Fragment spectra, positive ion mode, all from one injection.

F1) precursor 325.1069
MZ=81.070, relInt=6, id=C6H9+
MZ=95.086, relInt=6, id=C7H11+
MZ=105.033, relInt=28, id=C7H5O+
MZ=109.065, relInt=4, id=C7H9O+
MZ=109.101, relInt=3
MZ=121.101, relInt=3
MZ=151.075, relInt=12, id=C9H11O2+
MZ=179.070, relInt=3
MZ=205.013, relInt=13
MZ=219.065, relInt=3
MZ=223.024, relInt=3
MZ=247.060, relInt=100, id=C13H11O5+ (C6H6 lost)
MZ=265.070, relInt=18
MZ=325.107, relInt=68, id=C19H17O5+ precursor
The ion is C19H17O5+. tR 7.4 min.

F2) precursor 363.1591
MZ=67.055, relInt=5, id=C5H7+
MZ=81.070, relInt=13, id=C6H9+
MZ=83.086, relInt=5, id=C6H11+
MZ=95.085, relInt=8, id=C7H11+
MZ=97.101, relInt=4, id=C7H13+
MZ=105.033, relInt=85, id=C7H5O+
MZ=109.065, relInt=7, id=C7H9O+
MZ=109.101, relInt=6, id=C8H13+
MZ=121.101, relInt=5
MZ=243.066, relInt=5, id=C14H11O4+
MZ=267.101, relInt=4, id=C17H15O3+ (C6H8O lost)
MZ=285.112, relInt=44, id=C17H17O4+ (C6H6 lost)
MZ=345.148, relInt=5, id=C23H21O3+ (H2O lost)
MZ=363.159, relInt=100, id=C23H23O4+ precursor
The ion is C23H23O4+. Class: Benzene and substituted derivatives. Possibly formed in the source. tR 7.4 min.

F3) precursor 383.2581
MZ=69.070, relInt=8, id=C5H9+
MZ=81.070, relInt=8, id=C6H9+
MZ=95.086, relInt=13, id=C7H11+
MZ=105.033, relInt=100, id=C7H5O+
MZ=107.085, relInt=7, id=C8H11+
MZ=109.101, relInt=6, id=C8H13+
MZ=137.132, relInt=8, id=C10H17+
MZ=147.044, relInt=7, id=C9H7O2+
MZ=161.096, relInt=13, id=C11H13O+
MZ=241.122, relInt=6, id=C16H17O2+
MZ=261.221, relInt=13, id=C18H29O+
MZ=365.166, relInt=14
MZ=365.247, relInt=12, id=C25H33O2+ (H2O lost)
MZ=383.257, relInt=10, id=C25H35O3+ precursor
The ion is C25H35O3+. tR 7.4 min.

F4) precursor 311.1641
MZ=107.049, relInt=13, id=C7H7O+
MZ=119.085, relInt=12, id=C9H11+
MZ=145.101, relInt=11
MZ=157.101, relInt=15, id=C12H13+
MZ=159.080, relInt=11, id=C11H11O+
MZ=173.096, relInt=13, id=C12H13O+
MZ=181.101, relInt=14, id=C14H13+
MZ=185.096, relInt=13, id=C13H13O+
MZ=195.117, relInt=16, id=C15H15+
MZ=223.112, relInt=14, id=C16H15O+ (C4H8O2 lost)
MZ=265.159, relInt=21, id=C19H21O+ (CH2O2 lost)
MZ=283.169, relInt=17, id=C19H23O2+ (CO lost)
MZ=293.153, relInt=20, id=C20H21O2+ (H2O lost)
MZ=311.164, relInt=100, id=C20H23O3+ precursor
The ion is C20H23O3+. tR 7.4 min.

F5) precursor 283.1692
MZ=95.086, relInt=10, id=C7H11+
MZ=107.085, relInt=9, id=C8H11+
MZ=145.101, relInt=9
MZ=157.101, relInt=11, id=C12H13+
MZ=181.101, relInt=11, id=C14H13+
MZ=185.096, relInt=10, id=C13H13O+ (C6H10O lost)
MZ=195.117, relInt=15, id=C15H15+ (C4H8O2 lost)
MZ=199.112, relInt=9, id=C14H15O+ (C5H8O lost)
MZ=213.127, relInt=9, id=C15H17O+ (C4H6O lost)
MZ=223.148, relInt=9, id=C17H19+ (C2H4O2 lost)
MZ=237.164, relInt=13, id=C18H21+ (CH2O2 lost)
MZ=255.174, relInt=14, id=C18H23O+ (CO lost)
MZ=265.159, relInt=20, id=C19H21O+ (H2O lost)
MZ=283.169, relInt=100, id=C19H23O2+ precursor
The ion is C19H23O2+. May be an in-source fragment of F4. tR 7.4 min.

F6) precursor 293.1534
MZ=181.101, relInt=9, id=C14H13+
MZ=193.101, relInt=6, id=C15H13+
MZ=195.117, relInt=9, id=C15H15+ (C5H6O2 lost)
MZ=205.101, relInt=6, id=C16H13+ (C4H8O2 lost)
MZ=207.117, relInt=6, id=C16H15+ (C4H6O2 lost)
MZ=209.096, relInt=9, id=C15H13O+ (C5H8O lost)
MZ=223.112, relInt=11, id=C16H15O+ (C4H6O lost)
MZ=232.124, relInt=7, id=C18H16+•
MZ=237.163, relInt=6, id=C18H21+ (C2O2 lost)
MZ=247.148, relInt=14, id=C19H19+ (CH2O2 lost)
MZ=251.143, relInt=8, id=C18H19O+ (C2H2O lost)
MZ=265.159, relInt=22, id=C19H21O+ (CO lost)
MZ=275.143, relInt=14, id=C20H19O+ (H2O lost)
MZ=293.154, relInt=100, id=C20H21O2+ precursor
The ion is C20H21O2+. tR 7.4 min.

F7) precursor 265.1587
MZ=181.101, relInt=9, id=C14H13+ (C5H8O lost)
MZ=195.080, relInt=6, id=C14H11O+ (C5H10 lost)
MZ=195.117, relInt=10, id=C15H15+ (C4H6O lost)
MZ=207.117, relInt=6, id=C16H15+ (C3H6O lost)
MZ=209.096, relInt=13, id=C15H13O+ (C4H8 lost)
MZ=209.132, relInt=5, id=C16H17+ (C3H4O lost)
MZ=223.112, relInt=13, id=C16H15O+ (C3H6 lost)
MZ=223.147, relInt=6
MZ=232.124, relInt=5, id=C18H16+•
MZ=236.119, relInt=4, id=C17H16O+•
MZ=237.164, relInt=13, id=C18H21+ (CO lost)
MZ=247.148, relInt=11, id=C19H19+ (H2O lost)
MZ=250.135, relInt=6, id=C18H18O+•
MZ=265.159, relInt=100, id=C19H21O+ precursor
The ion is C19H21O+. tR 7.4 min.

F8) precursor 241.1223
MZ=143.085, relInt=12, id=C11H11+ (C5H6O2 lost)
MZ=157.065, relInt=9, id=C11H9O+ (C5H8O lost)
MZ=157.101, relInt=15, id=C12H13+ (C4H4O2 lost)
MZ=171.080, relInt=16, id=C12H11O+ (C4H6O lost)
MZ=171.117, relInt=11, id=C13H15+ (C3H2O2 lost)
MZ=180.093, relInt=9, id=C14H12+•
MZ=181.101, relInt=9, id=C14H13+ (C2H4O2 lost)
MZ=185.096, relInt=10, id=C13H13O+ (C3H4O lost)
MZ=185.132, relInt=15, id=C14H17+ (C2O2 lost)
MZ=195.117, relInt=31, id=C15H15+ (CH2O2 lost)
MZ=199.112, relInt=9, id=C14H15O+ (C2H2O lost)
MZ=213.127, relInt=39, id=C15H17O+ (CO lost)
MZ=223.112, relInt=33, id=C16H15O+ (H2O lost)
MZ=241.122, relInt=100, id=C16H17O2+ precursor
The ion is C16H17O2+. tR 7.4 min.

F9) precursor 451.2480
MZ=105.033, relInt=11, id=C7H5O+
MZ=177.018, relInt=10, id=C9H5O4+
MZ=195.029, relInt=24, id=C9H7O5+
MZ=231.065, relInt=9, id=C13H11O4+
MZ=249.076, relInt=8, id=C13H13O5+
MZ=255.065, relInt=47, id=C15H11O4+
MZ=309.112, relInt=11, id=C19H17O4+
MZ=327.123, relInt=100, id=C19H19O5+
Ion formula probably C28H35O5+. Class: Benzene and substituted derivatives. tR 7.5 min.

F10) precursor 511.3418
MZ=57.070, relInt=47, id=C4H9+
MZ=81.070, relInt=55, id=C6H9+
MZ=93.070, relInt=40, id=C7H9+
MZ=95.086, relInt=100, id=C7H11+
MZ=105.070, relInt=36, id=C8H9+
MZ=107.086, relInt=39, id=C8H11+
MZ=109.101, relInt=41, id=C8H13+
MZ=119.086, relInt=86, id=C9H11+
MZ=157.101, relInt=48, id=C12H13+
MZ=159.117, relInt=42
MZ=161.132, relInt=36, id=C12H17+
MZ=185.096, relInt=40, id=C13H13O+
MZ=193.101, relInt=38, id=C15H13+
MZ=311.164, relInt=39, id=C20H23O3+
Ion formula probably C32H47O5+. tR 7.5 min.

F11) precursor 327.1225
MZ=105.033, relInt=25, id=C7H5O+
MZ=135.080, relInt=5, id=C9H11O+
MZ=165.018, relInt=5, id=C8H5O4+
MZ=177.018, relInt=34, id=C9H5O4+
MZ=189.018, relInt=4
MZ=191.034, relInt=6, id=C10H7O4+
MZ=195.029, relInt=100, id=C9H7O5+
MZ=209.044, relInt=3
MZ=231.065, relInt=23, id=C13H11O4+ (C6H8O lost)
MZ=249.076, relInt=19, id=C13H13O5+ (C6H6 lost)
MZ=255.065, relInt=92, id=C15H11O4+ (C4H8O lost)
MZ=267.087, relInt=3
MZ=309.112, relInt=19, id=C19H17O4+ (H2O lost)
MZ=327.123, relInt=51, id=C19H19O5+ precursor
The ion is C19H19O5+. tR 7.5 min.

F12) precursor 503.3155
MZ=57.070, relInt=5, id=C4H9+
MZ=69.070, relInt=9, id=C5H9+
MZ=81.070, relInt=27, id=C6H9+
MZ=95.086, relInt=23, id=C7H11+
MZ=105.034, relInt=28, id=C7H5O+
MZ=137.132, relInt=12, id=C10H17+
MZ=177.018, relInt=5, id=C9H5O4+
MZ=195.029, relInt=14
MZ=219.102, relInt=5, id=C13H15O3+
MZ=255.065, relInt=51, id=C15H11O4+
MZ=311.128, relInt=100, id=C19H19O4+
MZ=367.191, relInt=11, id=C23H27O4+
MZ=379.190, relInt=13, id=C24H27O4+
MZ=503.314, relInt=15, id=C33H43O4+ precursor
The ion is C33H43O4+. tR 7.5 min.

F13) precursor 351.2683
MZ=81.070, relInt=21, id=C6H9+
MZ=95.086, relInt=27, id=C7H11+
MZ=107.085, relInt=20, id=C8H11+
MZ=121.101, relInt=16
MZ=145.101, relInt=18
MZ=159.117, relInt=18
MZ=161.096, relInt=34, id=C11H13O+
MZ=163.148, relInt=21, id=C12H19+
MZ=171.117, relInt=48, id=C13H15+
MZ=175.112, relInt=18, id=C12H15O+
MZ=177.164, relInt=18, id=C13H21+
MZ=187.112, relInt=20, id=C13H15O+
MZ=189.127, relInt=23, id=C13H17O+
MZ=351.268, relInt=100, id=C25H35O+ precursor
The ion is C25H35O+. Class: Prenol lipids. tR 7.5 min.

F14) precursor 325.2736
MZ=67.055, relInt=52, id=C5H7+
MZ=81.070, relInt=81, id=C6H9+
MZ=83.086, relInt=29, id=C6H11+
MZ=93.070, relInt=27, id=C7H9+
MZ=95.086, relInt=100, id=C7H11+
MZ=97.065, relInt=24, id=C6H9O+
MZ=107.086, relInt=33, id=C8H11+
MZ=109.101, relInt=59, id=C8H13+
MZ=121.101, relInt=79
MZ=123.117, relInt=25, id=C9H15+
MZ=135.117, relInt=53
MZ=149.133, relInt=20, id=C11H17+
MZ=289.253, relInt=48, id=C20H33O+ (2 H2O lost)
MZ=307.263, relInt=75, id=C20H35O2+ (H2O lost)
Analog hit: FA 20:2 | [M+H]+ | delta +15.9949 | +O. Ion C20H37O3+, neutral C20H36O3. Likely change: an extra oxygen (hydroxylated or oxidized form). The formula is firmer than the structure. tR 7.5 min.

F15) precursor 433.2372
MZ=105.033, relInt=8, id=C7H5O+
MZ=135.080, relInt=3
MZ=189.017, relInt=2
MZ=207.029, relInt=3
MZ=213.054, relInt=3
MZ=231.065, relInt=31, id=C13H11O4+
MZ=249.076, relInt=18
MZ=291.101, relInt=3
MZ=309.112, relInt=100, id=C19H17O4+
MZ=433.233, relInt=3, id=C28H33O4+ precursor
The ion is C28H33O4+. Class: Benzene and substituted derivatives. tR 7.5 min.

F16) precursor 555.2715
MZ=69.070, relInt=8, id=C5H9+
MZ=81.070, relInt=9, id=C6H9+
MZ=95.085, relInt=13, id=C7H11+
MZ=115.075, relInt=15, id=C6H11O2+
MZ=123.080, relInt=12, id=C8H11O+
MZ=141.091, relInt=13, id=C8H13O2+
MZ=239.089, relInt=41, id=C10H16NaO5+
MZ=363.084, relInt=8, id=C19H16NaO6+
MZ=387.158, relInt=5, id=C23H24NaO4+
MZ=415.154, relInt=6, id=C26H23O5+
MZ=487.207, relInt=15
MZ=511.281, relInt=25, id=C32H40NaO4+ (CO2 lost)
MZ=537.348, relInt=5
MZ=555.271, relInt=100, id=C33H40NaO6+ precursor
The ion is C33H40NaO6+. This ion alone may not settle the call. tR 7.6 min.

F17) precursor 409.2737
MZ=69.070, relInt=11, id=C5H9+
MZ=81.070, relInt=9, id=C6H9+
MZ=83.086, relInt=8, id=C6H11+
MZ=95.086, relInt=15, id=C7H11+
MZ=105.034, relInt=100, id=C7H5O+
MZ=109.101, relInt=6, id=C8H13+
MZ=121.101, relInt=7
MZ=137.132, relInt=10, id=C10H17+
MZ=147.044, relInt=46, id=C9H7O2+
MZ=161.132, relInt=6, id=C12H17+
MZ=165.091, relInt=13, id=C10H13O2+
MZ=267.138, relInt=9, id=C18H19O2+
MZ=285.148, relInt=14, id=C18H21O3+
MZ=289.216, relInt=6, id=C19H29O2+
The ion is C27H37O3+. tR 7.6 min.

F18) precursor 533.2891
MZ=69.070, relInt=17, id=C5H9+
MZ=81.070, relInt=24, id=C6H9+
MZ=95.085, relInt=16, id=C7H11+
MZ=105.034, relInt=100, id=C7H5O+
MZ=109.101, relInt=12, id=C8H13+
MZ=123.117, relInt=16, id=C9H15+
MZ=283.059, relInt=8, id=C16H11O5+
MZ=313.106, relInt=8
MZ=313.213, relInt=11
MZ=325.108, relInt=12
MZ=341.101, relInt=20, id=C19H17O6+
MZ=393.169, relInt=19, id=C24H25O5+
MZ=465.227, relInt=29, id=C28H33O6+ (C5H8 lost)
MZ=497.364, relInt=8
The ion is C33H41O6+. tR 7.6 min.

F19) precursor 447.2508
MZ=105.033, relInt=19, id=C7H5O+
MZ=173.021, relInt=100, id=C8H6NaO3+
MZ=297.219, relInt=36, id=C19H30NaO+
MZ=447.250, relInt=20, id=C27H36NaO4+ precursor
The ion is C27H36NaO4+. This ion alone may not settle the call. tR 7.6 min.

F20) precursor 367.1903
MZ=81.070, relInt=2
MZ=95.085, relInt=3
MZ=105.034, relInt=2
MZ=153.054, relInt=6, id=C8H9O3+
MZ=159.117, relInt=4
MZ=161.132, relInt=2
MZ=177.018, relInt=9, id=C9H5O4+
MZ=195.029, relInt=50
MZ=233.081, relInt=4
MZ=243.065, relInt=3
MZ=255.065, relInt=85, id=C15H11O4+
MZ=311.128, relInt=100, id=C19H19O4+ (C4H8 lost)
MZ=367.189, relInt=5, id=C23H27O4+ precursor
C23H27O4+; most likely C23H26O4 as [M+H]+. No structure assigned. Class: Benzene and substituted derivatives. tR 7.6 min.
Candidates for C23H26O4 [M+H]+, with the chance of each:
  Clusiaphenone B, CC(C)=CCc1c(O)c(CC=C(C)C)c(O)c(C(=O)c2ccccc2)c1O (45%)
  not listed (55%)

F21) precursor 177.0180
MZ=53.039, relInt=7
MZ=55.018, relInt=3
MZ=81.034, relInt=74
MZ=93.070, relInt=4
MZ=95.086, relInt=4
MZ=99.008, relInt=9
MZ=107.085, relInt=6
MZ=109.028, relInt=100
MZ=121.028, relInt=7, id=C7H5O2+ (C2O2 lost)
MZ=121.101, relInt=9
MZ=131.013, relInt=4
MZ=149.023, relInt=4, id=C8H5O3+ (CO lost)
MZ=167.034, relInt=5
MZ=177.018, relInt=30, id=C9H5O4+ precursor
The ion is C9H5O4+. tR 7.6 min.

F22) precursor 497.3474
MZ=55.018, relInt=9, id=C3H3O+
MZ=55.055, relInt=5, id=C4H7+
MZ=67.055, relInt=8, id=C5H7+
MZ=71.049, relInt=47, id=C4H7O+
MZ=73.029, relInt=6, id=C3H5O2+
MZ=81.070, relInt=4
MZ=95.049, relInt=18, id=C6H7O+
MZ=95.086, relInt=6, id=C7H11+
MZ=97.101, relInt=7, id=C7H13+
MZ=113.060, relInt=100, id=C6H9O2+
MZ=125.096, relInt=51, id=C8H13O+
MZ=131.070, relInt=10, id=C6H11O3+
MZ=143.107, relInt=30, id=C8H15O2+
MZ=255.159, relInt=78, id=C14H23O4+
Ion formula probably C28H49O7+. tR 7.7 min.

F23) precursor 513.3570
MZ=81.070, relInt=100, id=C6H9+
MZ=95.086, relInt=87, id=C7H11+
MZ=119.085, relInt=45, id=C9H11+
MZ=145.101, relInt=64
MZ=157.101, relInt=46, id=C12H13+
MZ=159.117, relInt=64
MZ=169.101, relInt=54, id=C13H13+
MZ=183.117, relInt=53, id=C14H15+
MZ=185.096, relInt=46, id=C13H13O+
MZ=187.112, relInt=65, id=C13H15O+
MZ=225.127, relInt=46, id=C16H17O+
MZ=267.174, relInt=63, id=C19H23O+
MZ=295.169, relInt=70, id=C20H23O2+
MZ=313.180, relInt=71, id=C20H25O3+
The ion is C32H49O5+. tR 7.7 min.

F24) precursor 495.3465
MZ=57.070, relInt=45, id=C4H9+
MZ=71.086, relInt=31, id=C5H11+
MZ=81.070, relInt=28, id=C6H9+
MZ=85.101, relInt=19, id=C6H13+
MZ=95.086, relInt=61, id=C7H11+
MZ=109.101, relInt=30, id=C8H13+
MZ=159.117, relInt=19
MZ=193.101, relInt=19, id=C15H13+
MZ=195.117, relInt=22, id=C15H15+
MZ=197.096, relInt=21, id=C14H13O+
MZ=207.117, relInt=22, id=C16H15+
MZ=295.169, relInt=100, id=C20H23O2+
MZ=313.179, relInt=54, id=C20H25O3+
MZ=495.347, relInt=27, id=C32H47O4+ precursor
Ion formula probably C32H47O4+. tR 7.7 min.

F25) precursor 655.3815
MZ=95.085, relInt=11, id=C7H11+
MZ=107.085, relInt=9, id=C8H11+
MZ=119.086, relInt=9, id=C9H11+
MZ=145.101, relInt=10
MZ=157.101, relInt=10, id=C12H13+
MZ=159.117, relInt=9
MZ=243.138, relInt=11, id=C16H19O2+
MZ=267.176, relInt=8
MZ=295.169, relInt=8, id=C20H23O2+
MZ=335.162, relInt=16, id=C20H24NaO3+
MZ=353.173, relInt=21, id=C20H26NaO4+
MZ=535.339, relInt=100, id=C32H48NaO5+
MZ=553.348, relInt=10, id=C32H50NaO6+
MZ=595.357, relInt=12
C36H56NaO9+; most likely C36H56O9 as [M+Na]+. No structure assigned. Class: Prenol lipids. tR 7.7 min.

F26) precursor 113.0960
MZ=53.039, relInt=6, id=C4H5+ (C3H8O lost)
MZ=55.055, relInt=31, id=C4H7+ (C3H6O lost)
MZ=57.034, relInt=16, id=C3H5O+ (C4H8 lost)
MZ=58.066, relInt=6
MZ=59.050, relInt=4
MZ=65.039, relInt=4
MZ=67.055, relInt=100, id=C5H7+ (C2H6O lost)
MZ=69.070, relInt=24, id=C5H9+ (C2H4O lost)
MZ=71.049, relInt=22, id=C4H7O+ (C3H6 lost)
MZ=91.054, relInt=5
MZ=93.070, relInt=17
MZ=95.049, relInt=5
MZ=95.086, relInt=50, id=C7H11+ (H2O lost)
MZ=113.096, relInt=42, id=C7H13O+ precursor
The ion is C7H13O+. tR 7.8 min.

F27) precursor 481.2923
MZ=81.070, relInt=1
MZ=247.097, relInt=1
MZ=355.224, relInt=34, id=C21H32NaO3+
MZ=481.293, relInt=100, id=C28H42NaO5+ precursor
C28H42NaO5+; most likely C28H42O5 as [M+Na]+. No structure assigned. tR 7.8 min.

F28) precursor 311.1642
MZ=81.070, relInt=31, id=C6H9+
MZ=93.070, relInt=65, id=C7H9+
MZ=95.085, relInt=31, id=C7H11+
MZ=107.085, relInt=32, id=C8H11+
MZ=121.101, relInt=49
MZ=133.101, relInt=22
MZ=147.117, relInt=23, id=C11H15+
MZ=149.096, relInt=22, id=C10H13O+
MZ=159.117, relInt=24
MZ=161.132, relInt=100, id=C12H17+
MZ=173.132, relInt=36, id=C13H17+
MZ=195.029, relInt=22
MZ=293.226, relInt=20
MZ=311.164, relInt=31, id=C20H23O3+ precursor
The ion is C20H23O3+. tR 7.8 min.

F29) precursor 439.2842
MZ=69.070, relInt=11, id=C5H9+
MZ=81.070, relInt=2
MZ=95.086, relInt=2
MZ=123.117, relInt=3
MZ=137.132, relInt=3
MZ=193.049, relInt=2
MZ=229.086, relInt=2
MZ=247.097, relInt=100, id=C14H15O4+
MZ=355.190, relInt=3
MZ=371.222, relInt=12, id=C23H31O4+ (C5H8 lost)
MZ=383.222, relInt=9, id=C24H31O4+ (C4H8 lost)
MZ=439.284, relInt=8, id=C28H39O4+ precursor
C28H39O4+; most likely C28H38O4 as [M+H]+. No structure assigned. tR 7.9 min.

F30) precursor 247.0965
MZ=124.087, relInt=3
MZ=135.080, relInt=4, id=C9H11O+
MZ=155.085, relInt=2, id=C12H11+ (C2H4O4 lost)
MZ=163.075, relInt=4, id=C10H11O2+ (C4H4O2 lost)
MZ=167.034, relInt=3, id=C8H7O4+ (C6H8 lost)
MZ=183.080, relInt=2, id=C13H11O+ (CH2O2 + H2O lost)
MZ=187.039, relInt=12, id=C11H7O3+ (C3H8O lost)
MZ=187.075, relInt=5, id=C12H11O2+ (C2H4O2 lost)
MZ=201.091, relInt=4, id=C13H13O2+ (CH2O2 lost)
MZ=205.049, relInt=18, id=C11H9O4+ (C3H6 lost)
MZ=205.085, relInt=6, id=C12H13O3+ (C2H2O lost)
MZ=211.075, relInt=7, id=C14H11O2+ (2 H2O lost)
MZ=229.086, relInt=32, id=C14H13O3+ (H2O lost)
MZ=247.096, relInt=100, id=C14H15O4+ precursor
The ion is C14H15O4+. tR 7.9 min.

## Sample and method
Source given for the study: environmental samples
Instrument: Q Exactive
Method: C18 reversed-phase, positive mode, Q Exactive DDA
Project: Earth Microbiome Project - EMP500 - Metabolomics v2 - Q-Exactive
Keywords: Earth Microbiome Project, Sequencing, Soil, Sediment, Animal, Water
